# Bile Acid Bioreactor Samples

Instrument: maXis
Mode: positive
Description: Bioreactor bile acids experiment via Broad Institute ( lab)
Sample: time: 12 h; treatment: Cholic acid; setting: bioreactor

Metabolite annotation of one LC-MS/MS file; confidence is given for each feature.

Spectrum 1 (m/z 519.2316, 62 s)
84.046 ... 10 C4H6NO+; 102.055 ... 16 C4H8NO2+; 130.050 ... 30 C5H8NO3+; 141.066 ... 7 C6H9N2O2+; 148.062 ... 26 C5H10NO4+; 197.128 ... 42 C10H17N2O2+; 213.087 ... 7 C9H13N2O4+; 215.139 ... 100 C10H19N2O3+; 216.143 ... 7; 225.123 ... 12 C11H17N2O3+; 241.081 ... 18; 243.133 ... 10 C11H19N2O4+; 259.092 ... 51 C10H15N2O6+; 354.164 ... 6 C16H24N3O6+ (C5H11NO5 lost)
ID: Likely formula C21H34N4O11 ([M+H]+, ion C21H35N4O11+). Likely class: Polypeptides. (p = 0.97).
Possible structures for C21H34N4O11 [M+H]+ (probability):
CC(C)CC(NC(=O)C(N)CCC(=O)O)C(=O)NC(CCC(=O)O)C(=O)NC(CCC(=O)O)C(=O)O (in silico), p=15%
something else, p=85%

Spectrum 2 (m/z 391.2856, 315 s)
105.070 ... 33 C8H9+; 107.086 ... 43 C8H11+; 119.085 ... 36 C9H11+; 131.085 ... 45 C10H11+; 133.103 ... 30; 145.100 ... 33 C11H13+; 147.117 ... 48 C11H15+; 159.116 ... 67 C12H15+; 161.130 ... 33; 171.115 ... 42 C13H15+; 185.132 ... 33 C14H17+; 213.162 ... 53 C16H21+ (C8H18O4 lost); 355.263 ... 100 C24H35O2+ (2 H2O lost); 356.264 ... 31
ID: Composition C24H39O4+; not identified further. (p = 1.00)

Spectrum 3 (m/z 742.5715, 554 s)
133.088 ... 5; 195.001 ... 32; 198.978 ... 10; 237.017 ... 4; 311.294 ... 100 C20H39O2+; 312.301 ... 28; 571.463 ... 5; 740.511 ... 5
ID: Composition C38H80NO12+; not identified further. Likely class: Fatty Acyls. (p = 0.98)

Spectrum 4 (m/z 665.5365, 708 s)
115.036 ... 2 C3H8NaO3+; 123.122 ... 1; 156.988 ... 1; 206.071 ... 1; 325.234 ... 2; 335.256 ... 2; 351.242 ... 3; 353.264 ... 10 C19H38NaO4+; 354.268 ... 2; 355.277 ... 1; 665.530 ... 100 C38H74NaO7+ (precursor)
ID: Likely formula C38H74O7 ([M+Na]+, ion C38H74NaO7+). (p = 0.90)
